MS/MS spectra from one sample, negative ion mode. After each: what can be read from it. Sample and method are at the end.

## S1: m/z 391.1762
71.0136:335[C3H3O2-] 243.1391:557[C16H19O2-] 373.1654:676[C21H25O6-] 391.1747:999[C21H27O7- (precursor)]
Annotation?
Ion C21H27O7-, likely [M-H]- of C21H28O7; structure open. Estimated probability 0.94.

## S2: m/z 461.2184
85.0295:592[C4H5O2-] 165.0557:734[C9H9O3-] 197.0818:999[C10H13O4-] 429.1920:280[C24H29O7-] 461.2173:985[C25H33O8- (precursor)]
What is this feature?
Ion formula C25H33O8-; adduct and structure open. This ion alone may not settle the call. Estimated probability 0.93.

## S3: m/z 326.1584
74.0247:455[C2H4NO2-] 130.0510:568[C5H8NO3-] 258.1711:999[C13H24NO4-] 326.1576:202[C14H25NNaO6- (precursor)]
Best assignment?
Ion C14H25NNaO6-, likely [M-H+HCOONa]- of C13H25NO4; structure open. Likely class: Carboxylic acids and derivatives. This ion alone may not settle the call. Estimated probability 0.91.

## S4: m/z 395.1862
69.0343:45[C4H5O-] 85.0294:50[C4H5O2-] 113.0243:759[C5H5O3-] 307.0973:66[C19H15O4-] 321.1497:72[C21H21O3-] 365.1392:98[C22H21O5-] 379.1554:64[C23H23O5-] 395.1863:999[C24H27O5- (precursor)]
What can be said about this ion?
Ion formula C24H27O5-; adduct and structure open. Estimated probability 0.99.

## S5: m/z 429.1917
59.0135:78[C2H3O2-] 139.0401:99[C7H7O3-] 164.0481:153[C9H8O3-•] 165.0558:182[C9H9O3-] 181.0508:201[C9H9O4-] 182.0586:175[C9H10O4-•] 183.0661:68[C9H11O4-] 203.1442:46[C14H19O-] 325.1810:48[C21H25O3-] 351.1607:59[C22H23O4-] 357.2081:636[C22H29O4-] 369.1704:71[C22H25O5-] 385.2023:60[C23H29O5-] 411.1812:56[C24H27O6-] 429.1918:999[C24H29O7- (precursor)]
Annotation?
Ion formula C24H29O7-; adduct and structure open. Estimated probability 1.00.

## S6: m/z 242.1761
181.1598:227[C12H21O-] 224.1656:41[C13H22NO2-] 225.1497:238[C13H21O3-] 242.1763:999[C13H24NO3- (precursor)]
Identity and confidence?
Ion C13H24NO3-, likely [M-H]- of C13H25NO3; structure open. Likely class: Fatty Acyls. Estimated probability 1.00.
Structure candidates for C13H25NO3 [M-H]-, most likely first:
  13-amino-13-oxotridecanoic acid, NC(=O)CCCCCCCCCCCC(=O)O (in silico): 0.17
  not listed: 0.83

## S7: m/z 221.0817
121.0295:308[C7H5O2-] 177.0923:499[C11H13O2-] 203.0716:428[C12H11O3-] 221.0820:999[C12H13O4- (precursor)]
Which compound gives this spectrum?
Ion C12H13O4-, likely [M-H]- of C12H14O4; structure open. Estimated probability 0.99.

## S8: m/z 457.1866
71.0138:108[C3H3O2-] 73.0294:358[C3H5O2-] 117.0194:999[C4H5O4-] 269.1898:60 313.1809:765[C20H25O3-] 357.1706:177[C21H25O5-] 369.2072:188[C23H29O4-] 411.1810:41[C24H27O6-] 413.1965:100[C24H29O6-] 457.1871:494[C25H29O8- (precursor)]
What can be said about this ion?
Ion formula C25H29O8-; adduct and structure open. Estimated probability 0.98.

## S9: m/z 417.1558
68.9980:96[C3HO2-] 117.0194:60[C4H5O4-] 417.1558:999[C22H25O8- (precursor)]
Identity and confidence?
Ion formula C22H25O8-; adduct and structure open. Estimated probability 0.99.

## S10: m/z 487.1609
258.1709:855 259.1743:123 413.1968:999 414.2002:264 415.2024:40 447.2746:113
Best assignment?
No annotation.

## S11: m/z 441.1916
195.0661:42[C10H11O4-] 196.0694:5 285.1130:16[C17H17O4-] 357.1706:17[C21H25O5-] 401.1603:94[C22H25O7-] 402.1635:22 423.1812:53[C25H27O6-] 424.1842:14 441.1916:999[C25H29O7- (precursor)]
Best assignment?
Ion formula C25H29O7-; adduct and structure open. Estimated probability 0.99.

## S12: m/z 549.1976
73.0294:116[C3H5O2-] 117.0195:999[C4H5O4-] 283.1700:47[C19H23O2-] 313.1444:133[C19H21O4-] 359.1864:654[C21H27O5-] 503.1926:797[C26H31O10-] 549.1989:246[C27H33O12- (precursor)]
What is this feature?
Ion formula C27H33O12-; adduct and structure open. Estimated probability 0.99.

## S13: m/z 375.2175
107.0503:249[C7H7O-] 257.1906:448[C18H25O-] 313.2164:318[C21H29O2-] 331.2279:999[C21H31O3-]
Which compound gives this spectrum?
Ion C22H31O5-, likely [M-H]- of C22H32O5; structure open. Estimated probability 0.99.

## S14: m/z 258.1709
74.0246:999[C2H4NO2-] 116.0355:382[C4H6NO3-] 130.0511:868[C5H8NO3-] 258.1712:406[C13H24NO4- (precursor)]
What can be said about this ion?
Ion C13H24NO4-, likely [M-H]- of C13H25NO4; structure open. Likely class: Carboxylic acids and derivatives. Estimated probability 0.99.
Structure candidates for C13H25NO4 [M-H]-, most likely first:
  3-hydroxyundecanoyl glycine, CCCCCCCCC(O)CC(=O)NCC(=O)O (in silico): 0.11
  not listed: 0.89

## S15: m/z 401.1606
195.0663:405[C10H11O4-] 196.0695:46 285.1132:142[C17H17O4-] 357.1708:172[C21H25O5-] 358.1747:33 397.1657:67 401.1606:999[C22H25O7- (precursor)]
Which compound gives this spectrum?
Ion C22H25O7-, likely [M-H]- of C22H26O7; structure open. Estimated probability 0.94.

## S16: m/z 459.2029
71.0135:8[C3H3O2-] 73.0293:39[C3H5O2-] 117.0195:141[C4H5O4-] 239.1434:10[C17H19O-] 282.1632:11 297.1866:46[C20H25O2-] 299.1668:11 314.1516:6 341.1756:49[C21H25O4-] 341.2141:19 353.2131:41[C23H29O3-] 441.1925:128[C25H29O7-] 459.2032:999[C25H31O8- (precursor)]
What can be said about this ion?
Ion C25H31O8-, likely [M-H]- of C25H32O8; structure open. Likely class: Steroids and steroid derivatives. Estimated probability 0.98.
Structure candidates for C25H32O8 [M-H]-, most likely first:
  CC12C=CC(=O)C=C1CCC1C2C(O)CC2(C)C1CCC2(OC(=O)CCC(=O)O)C(=O)CO: 0.29
  Prednisolone hemisuccinate, CC12C=CC(=O)C=C1CCC1C2C(O)CC2(C)C1CCC2(O)C(=O)COC(=O)CCC(=O)O: 0.11
  not listed: 0.60

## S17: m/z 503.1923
71.0137:42[C3H3O2-] 73.0293:134[C3H5O2-] 117.0194:999[C4H5O4-] 283.1702:96[C19H23O2-] 313.1447:220[C19H21O4-] 325.1815:52[C21H25O3-] 327.1607:42[C20H23O4-] 359.1868:996[C21H27O5-] 403.1771:49[C22H27O7-] 413.1604:86[C23H25O7-] 503.1933:920[C26H31O10- (precursor)]
Which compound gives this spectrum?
Ion formula C26H31O10-; adduct and structure open. Estimated probability 1.00. Possibly an in-source product of S12.

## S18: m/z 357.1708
195.0663:151[C10H11O4-] 251.1806:108[C19H23-] 255.1391:181[C17H19O2-] 269.1912:225[C19H25O-] 313.1812:999[C20H25O3-] 357.1705:813[C21H25O5- (precursor)]
Identity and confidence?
Ion formula C21H25O5-; adduct and structure open. Estimated probability 1.00.

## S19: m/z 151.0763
95.0502:102[C6H7O-] 109.0659:355[C7H9O-] 122.0375:608[C7H6O2-•] 123.0453:106[C7H7O2-] 133.0660:432[C9H9O-] 136.0530:164[C8H8O2-•] 151.0766:999[C9H11O2- (precursor)]
What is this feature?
Ion formula C9H11O2-; adduct and structure open. Likely class: Organooxygen compounds. Estimated probability 1.00.

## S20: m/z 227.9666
78.9188:999[Br-] 183.9769:56[C7H7BrN-] 227.9669:378[C8H7BrNO2- (precursor)]
Best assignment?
Ion C8H7BrNO2-, likely [M-H]- of C8H8BrNO2; structure open. Estimated probability 0.99.
